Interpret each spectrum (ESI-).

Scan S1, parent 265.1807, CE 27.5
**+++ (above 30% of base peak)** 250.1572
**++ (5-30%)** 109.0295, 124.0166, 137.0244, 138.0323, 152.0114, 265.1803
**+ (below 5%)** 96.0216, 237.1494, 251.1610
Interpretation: Likely formula C16H26O3 ([M-H]-, ion C16H25O3-). Class: Phenols.
Peak assignments: 109.0295 C6H5O2- | 137.0244 C7H5O3- | 250.1572 C15H22O3-• | 265.1803 C16H25O3- precursor
Candidates for C16H26O3 [M-H]-, with the chance of each: 4-methoxy-5-nonylbenzene-1,3-diol, CCCCCCCCCc1cc(O)cc(O)c1OC: 0.15 | CCCCCCCCCc1cc(O)cc(OC)c1O (in silico): 0.12 | CCCCCCCCCc1cc(OC)cc(O)c1O (in silico): 0.06 | not listed: 0.67

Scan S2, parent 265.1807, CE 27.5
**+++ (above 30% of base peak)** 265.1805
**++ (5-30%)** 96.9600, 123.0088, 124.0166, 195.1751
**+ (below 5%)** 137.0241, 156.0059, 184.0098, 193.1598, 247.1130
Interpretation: Likely formula C16H26O3 ([M-H]-, ion C16H25O3-).
Peak assignments: 124.0166 C6H4O3-• | 137.0241 C7H5O3- | 195.1751 C13H23O- (loss of C3H2O2) | 265.1805 C16H25O3- precursor
Candidates for C16H26O3 [M-H]-, with the chance of each: CCCCCCCCCCCC1=C(O)C(=O)CC1=O (in silico): 0.12 | C=C1OC(=O)C(CCCCCCCCCCC)=C1O (in silico): 0.03 | not listed: 0.85

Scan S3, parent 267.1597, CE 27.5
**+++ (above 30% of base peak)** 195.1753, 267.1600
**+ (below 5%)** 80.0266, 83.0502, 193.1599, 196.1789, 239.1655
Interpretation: The ion is C15H23O4-.
Peak assignments: 193.1599 C13H21O- (loss of C2H2O3) | 195.1753 C13H23O- (loss of C2O3) | 267.1600 C15H23O4- precursor

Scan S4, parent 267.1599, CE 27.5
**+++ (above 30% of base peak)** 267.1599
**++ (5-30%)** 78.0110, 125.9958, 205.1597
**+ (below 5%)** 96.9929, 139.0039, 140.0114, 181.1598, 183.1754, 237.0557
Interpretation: The ion is C15H23O4-.
Peak assignments: 96.9929 C4HO3- | 181.1598 C12H21O- (loss of C3H2O3) | 183.1754 C12H23O- (loss of C3O3) | 205.1597 C14H21O- (loss of CH2O3) | 267.1599 C15H23O4- precursor

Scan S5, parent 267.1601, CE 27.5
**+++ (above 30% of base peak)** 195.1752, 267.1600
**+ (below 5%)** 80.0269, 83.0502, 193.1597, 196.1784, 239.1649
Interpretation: The ion is C15H23O4-.
Peak assignments: 193.1597 C13H21O- (loss of C2H2O3) | 195.1752 C13H23O- (loss of C2O3) | 267.1600 C15H23O4- precursor

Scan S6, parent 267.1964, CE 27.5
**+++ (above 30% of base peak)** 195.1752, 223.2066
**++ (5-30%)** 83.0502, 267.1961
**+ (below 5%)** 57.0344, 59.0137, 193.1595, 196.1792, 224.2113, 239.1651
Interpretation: The ion is C16H27O3-.
Peak assignments: 83.0502 C5H7O- | 193.1595 C13H21O- (loss of C3H6O2) | 195.1752 C13H23O- (loss of C3H4O2) | 223.2066 C15H27O- (loss of CO2) | 239.1651 C14H23O3- (loss of C2H4) | 267.1961 C16H27O3- precursor

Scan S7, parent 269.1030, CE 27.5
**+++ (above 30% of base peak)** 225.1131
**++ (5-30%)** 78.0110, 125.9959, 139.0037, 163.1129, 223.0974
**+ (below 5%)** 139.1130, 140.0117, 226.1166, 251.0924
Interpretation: The ion is C13H17O6-.
Peak assignments: 163.1129 C11H15O- | 223.0974 C12H15O4- (loss of CH2O2) | 225.1131 C12H17O4- (loss of CO2)

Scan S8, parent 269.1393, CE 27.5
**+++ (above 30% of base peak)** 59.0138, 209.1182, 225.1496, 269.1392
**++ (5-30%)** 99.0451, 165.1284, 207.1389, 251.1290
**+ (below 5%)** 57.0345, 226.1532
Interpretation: The ion is C14H21O5-.
Peak assignments: 59.0138 C2H3O2- | 99.0451 C5H7O2- | 165.1284 C11H17O- | 207.1389 C13H19O2- (loss of CH2O3) | 209.1182 C12H17O3- (loss of C2H4O2) | 225.1496 C13H21O3- (loss of CO2) | 251.1290 C14H19O4- (loss of H2O) | 269.1392 C14H21O5- precursor

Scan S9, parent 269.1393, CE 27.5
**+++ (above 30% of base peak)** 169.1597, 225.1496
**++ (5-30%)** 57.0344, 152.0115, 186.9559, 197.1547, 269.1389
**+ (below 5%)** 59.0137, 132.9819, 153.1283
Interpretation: Best ion formula, uncertain: C14H21O5-.
Peak assignments: 57.0344 C3H5O- | 59.0137 C2H3O2- | 152.0115 C7H4O4-• | 153.1283 C10H17O- | 169.1597 C11H21O- (loss of C3O4) | 197.1547 C12H21O2- (loss of C2O3) | 225.1496 C13H21O3- (loss of CO2) | 269.1389 C14H21O5- precursor

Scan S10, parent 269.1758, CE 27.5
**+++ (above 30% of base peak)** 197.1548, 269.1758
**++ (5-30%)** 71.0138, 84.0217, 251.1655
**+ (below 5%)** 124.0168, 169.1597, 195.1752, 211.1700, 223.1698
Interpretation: The ion is C15H25O4-.
Peak assignments: 71.0138 C3H3O2- | 124.0168 C6H4O3-• | 169.1597 C11H21O- | 195.1752 C13H23O- (loss of C2H2O3) | 197.1548 C12H21O2- (loss of C3H4O2) | 211.1700 C13H23O2- (loss of C2H2O2) | 223.1698 C14H23O2- (loss of CH2O2) | 251.1655 C15H23O3- (loss of H2O) | 269.1758 C15H25O4- precursor

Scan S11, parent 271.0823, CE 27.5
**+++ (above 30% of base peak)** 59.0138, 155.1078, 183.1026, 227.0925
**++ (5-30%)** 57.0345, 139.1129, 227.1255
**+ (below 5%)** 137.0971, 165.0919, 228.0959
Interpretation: Likely formula C12H16O7 ([M-H]-, ion C12H15O7-).
Peak assignments: 57.0345 C3H5O- | 59.0138 C2H3O2- | 139.1129 C9H15O- | 155.1078 C9H15O2- | 183.1026 C10H15O3- (loss of C2O4) | 227.0925 C11H15O5- (loss of CO2)

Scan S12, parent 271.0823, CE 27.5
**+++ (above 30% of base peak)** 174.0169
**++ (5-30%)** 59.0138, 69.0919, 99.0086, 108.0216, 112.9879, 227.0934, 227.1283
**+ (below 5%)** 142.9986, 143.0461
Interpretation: Best ion formula, uncertain: C12H15O7-.
Peak assignments: 59.0138 C2H3O2- | 99.0086 C4H3O3- | 112.9879 C4HO4- | 142.9986 C5H3O5- | 174.0169 C6H6O6-• | 227.0934 C11H15O5- (loss of CO2)

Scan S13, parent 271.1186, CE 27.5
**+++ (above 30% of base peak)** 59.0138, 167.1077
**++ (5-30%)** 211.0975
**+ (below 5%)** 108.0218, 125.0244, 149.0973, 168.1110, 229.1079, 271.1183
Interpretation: The ion is C13H19O6-.
Peak assignments: 59.0138 C2H3O2- | 167.1077 C10H15O2- | 211.0975 C11H15O4- (loss of C2H4O2) | 271.1183 C13H19O6- precursor

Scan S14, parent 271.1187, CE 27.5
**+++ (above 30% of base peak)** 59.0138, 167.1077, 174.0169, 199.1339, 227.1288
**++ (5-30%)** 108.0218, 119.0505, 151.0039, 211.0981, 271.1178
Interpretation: The ion is C13H19O6-.
Peak assignments: 59.0138 C2H3O2- | 108.0218 C6H4O2-• | 119.0505 C8H7O- | 167.1077 C10H15O2- | 174.0169 C6H6O6-• | 199.1339 C11H19O3- (loss of C2O3) | 211.0981 C11H15O4- (loss of C2H4O2) | 227.1288 C12H19O4- (loss of CO2) | 271.1178 C13H19O6- precursor

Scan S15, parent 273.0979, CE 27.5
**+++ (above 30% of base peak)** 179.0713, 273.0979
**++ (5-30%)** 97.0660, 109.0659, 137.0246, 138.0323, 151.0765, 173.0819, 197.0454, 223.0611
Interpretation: The ion is C12H17O7-.
Peak assignments: 97.0660 C6H9O- | 109.0659 C7H9O- | 137.0246 C7H5O3- | 138.0323 C7H6O3-• | 151.0765 C9H11O2- | 173.0819 C8H13O4- | 179.0713 C10H11O3- (loss of C2H6O4) | 197.0454 C9H9O5- (loss of C3H8O2) | 223.0611 C11H11O5- (loss of CH6O2) | 273.0979 C12H17O7- precursor

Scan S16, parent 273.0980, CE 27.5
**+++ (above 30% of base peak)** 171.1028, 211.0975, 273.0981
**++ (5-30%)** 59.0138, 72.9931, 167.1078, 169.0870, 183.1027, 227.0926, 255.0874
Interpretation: The ion is C12H17O7-.
Peak assignments: 59.0138 C2H3O2- | 72.9931 C2HO3- | 167.1078 C10H15O2- | 169.0870 C9H13O3- | 171.1028 C9H15O3- | 183.1027 C10H15O3- (loss of C2H2O4) | 211.0975 C11H15O4- (loss of CH2O3) | 227.0926 C11H15O5- (loss of CH2O2) | 255.0874 C12H15O6- (loss of H2O) | 273.0981 C12H17O7- precursor

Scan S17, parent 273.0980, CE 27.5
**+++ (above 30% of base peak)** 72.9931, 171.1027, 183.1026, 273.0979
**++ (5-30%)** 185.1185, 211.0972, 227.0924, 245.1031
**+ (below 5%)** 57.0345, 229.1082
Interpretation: The ion is C12H17O7-.
Peak assignments: 57.0345 C3H5O- | 72.9931 C2HO3- | 171.1027 C9H15O3- | 183.1026 C10H15O3- (loss of C2H2O4) | 185.1185 C10H17O3- (loss of C2O4) | 211.0972 C11H15O4- (loss of CH2O3) | 227.0924 C11H15O5- (loss of CH2O2) | 229.1082 C11H17O5- (loss of CO2) | 245.1031 C11H17O6- (loss of CO) | 273.0979 C12H17O7- precursor

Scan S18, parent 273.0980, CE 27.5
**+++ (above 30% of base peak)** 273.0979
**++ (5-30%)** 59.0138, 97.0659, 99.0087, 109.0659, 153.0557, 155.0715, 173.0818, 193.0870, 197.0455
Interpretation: The ion is C12H17O7-.
Peak assignments: 59.0138 C2H3O2- | 97.0659 C6H9O- | 99.0087 C4H3O3- | 109.0659 C7H9O- | 153.0557 C8H9O3- | 155.0715 C8H11O3- | 173.0818 C8H13O4- | 193.0870 C11H13O3- (loss of CH4O4) | 197.0455 C9H9O5- (loss of C3H8O2) | 273.0979 C12H17O7- precursor

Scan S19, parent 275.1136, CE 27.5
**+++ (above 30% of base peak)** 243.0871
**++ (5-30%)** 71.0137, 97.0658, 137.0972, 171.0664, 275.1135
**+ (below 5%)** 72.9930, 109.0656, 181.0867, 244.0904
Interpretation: The ion is C12H19O7-.
Peak assignments: 71.0137 C3H3O2- | 97.0658 C6H9O- | 109.0656 C7H9O- | 137.0972 C9H13O- | 171.0664 C8H11O4- | 181.0867 C10H13O3- (loss of C2H6O4) | 243.0871 C11H15O6- (loss of CH4O) | 275.1135 C12H19O7- precursor

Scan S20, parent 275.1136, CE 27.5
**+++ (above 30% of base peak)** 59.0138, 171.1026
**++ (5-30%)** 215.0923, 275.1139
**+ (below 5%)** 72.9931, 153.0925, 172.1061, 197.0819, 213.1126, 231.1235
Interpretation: The ion is C12H19O7-.
Peak assignments: 59.0138 C2H3O2- | 171.1026 C9H15O3- | 215.0923 C10H15O5- (loss of C2H4O2) | 275.1139 C12H19O7- precursor

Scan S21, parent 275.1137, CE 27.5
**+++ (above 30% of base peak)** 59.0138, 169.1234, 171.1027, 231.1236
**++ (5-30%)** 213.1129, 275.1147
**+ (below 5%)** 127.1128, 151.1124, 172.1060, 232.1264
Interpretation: Best ion formula, uncertain: C12H19O7-.
Peak assignments: 59.0138 C2H3O2- | 169.1234 C10H17O2- | 171.1027 C9H15O3- | 213.1129 C11H17O4- (loss of CH2O3) | 231.1236 C11H19O5- (loss of CO2) | 275.1147 C12H19O7- precursor

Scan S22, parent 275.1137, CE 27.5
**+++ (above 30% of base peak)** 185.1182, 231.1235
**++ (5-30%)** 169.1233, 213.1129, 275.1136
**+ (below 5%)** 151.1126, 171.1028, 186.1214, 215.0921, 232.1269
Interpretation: The ion is C12H19O7-.
Peak assignments: 151.1126 C10H15O- | 169.1233 C10H17O2- | 185.1182 C10H17O3- (loss of C2H2O4) | 213.1129 C11H17O4- (loss of CH2O3) | 231.1235 C11H19O5- (loss of CO2) | 275.1136 C12H19O7- precursor

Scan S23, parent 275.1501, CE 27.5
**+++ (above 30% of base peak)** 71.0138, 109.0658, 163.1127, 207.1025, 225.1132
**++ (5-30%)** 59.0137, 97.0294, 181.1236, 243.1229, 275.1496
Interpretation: Likely formula C13H24O6 ([M-H]-, ion C13H23O6-).
Peak assignments: 59.0137 C2H3O2- | 71.0138 C3H3O2- | 97.0294 C5H5O2- | 109.0658 C7H9O- | 163.1127 C11H15O- | 181.1236 C11H17O2- (loss of C2H6O4) | 207.1025 C12H15O3- (loss of CH8O3) | 225.1132 C12H17O4- (loss of CH6O2) | 275.1496 C13H23O6- precursor

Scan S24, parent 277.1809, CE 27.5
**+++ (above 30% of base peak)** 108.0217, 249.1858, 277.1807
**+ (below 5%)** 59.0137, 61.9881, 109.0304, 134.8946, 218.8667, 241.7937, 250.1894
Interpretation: The ion is C17H25O3-.
Peak assignments: 108.0217 C6H4O2-• | 109.0304 C6H5O2- | 249.1858 C16H25O2- (loss of CO) | 277.1807 C17H25O3- precursor

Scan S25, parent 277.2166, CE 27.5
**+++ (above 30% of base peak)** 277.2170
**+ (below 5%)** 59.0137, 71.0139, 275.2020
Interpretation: The ion is C18H29O2-. Class: Fatty Acyls.
Peak assignments: 59.0137 C2H3O2- | 71.0139 C3H3O2- | 277.2170 C18H29O2- precursor

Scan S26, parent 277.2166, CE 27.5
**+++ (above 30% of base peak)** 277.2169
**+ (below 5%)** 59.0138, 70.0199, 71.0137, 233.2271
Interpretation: The ion is C18H29O2-.
Peak assignments: 59.0138 C2H3O2- | 71.0137 C3H3O2- | 233.2271 C17H29- (loss of CO2) | 277.2169 C18H29O2- precursor

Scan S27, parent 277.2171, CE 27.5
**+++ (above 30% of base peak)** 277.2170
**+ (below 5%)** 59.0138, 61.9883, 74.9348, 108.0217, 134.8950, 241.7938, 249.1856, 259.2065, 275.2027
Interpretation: The ion is C18H29O2-.
Peak assignments: 59.0138 C2H3O2- | 108.0217 C6H4O2-• | 249.1856 C16H25O2- (loss of C2H4) | 259.2065 C18H27O- (loss of H2O) | 277.2170 C18H29O2- precursor

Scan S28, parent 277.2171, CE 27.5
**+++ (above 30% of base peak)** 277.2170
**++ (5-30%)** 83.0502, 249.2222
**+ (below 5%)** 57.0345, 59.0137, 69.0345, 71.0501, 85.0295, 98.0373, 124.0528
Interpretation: The ion is C18H29O2-.
Peak assignments: 57.0345 C3H5O- | 59.0137 C2H3O2- | 69.0345 C4H5O- | 71.0501 C4H7O- | 83.0502 C5H7O- | 85.0295 C4H5O2- | 249.2222 C17H29O- (loss of CO) | 277.2170 C18H29O2- precursor

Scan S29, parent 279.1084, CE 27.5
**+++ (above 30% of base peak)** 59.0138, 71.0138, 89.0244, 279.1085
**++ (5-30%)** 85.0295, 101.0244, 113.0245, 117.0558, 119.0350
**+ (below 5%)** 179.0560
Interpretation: Likely formula C11H20O8 ([M-H]-, ion C11H19O8-).
Peak assignments: 59.0138 C2H3O2- | 71.0138 C3H3O2- | 85.0295 C4H5O2- | 89.0244 C3H5O3- | 101.0244 C4H5O3- | 113.0245 C5H5O3- | 117.0558 C5H9O3- | 119.0350 C4H7O4- | 279.1085 C11H19O8- precursor

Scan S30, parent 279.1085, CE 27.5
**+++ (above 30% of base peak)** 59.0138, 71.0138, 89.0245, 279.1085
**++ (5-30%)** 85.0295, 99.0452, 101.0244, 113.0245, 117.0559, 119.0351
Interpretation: Likely formula C11H20O8 ([M-H]-, ion C11H19O8-).
Peak assignments: 59.0138 C2H3O2- | 71.0138 C3H3O2- | 85.0295 C4H5O2- | 89.0245 C3H5O3- | 99.0452 C5H7O2- | 101.0244 C4H5O3- | 113.0245 C5H5O3- | 117.0559 C5H9O3- | 119.0351 C4H7O4- | 279.1085 C11H19O8- precursor

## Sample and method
Organism listed for the study: Ardisia japonica
MS platform: Q Exactive
Title: Reference metabolome of Ardisia japonica, several tissues, redundant spectra removed
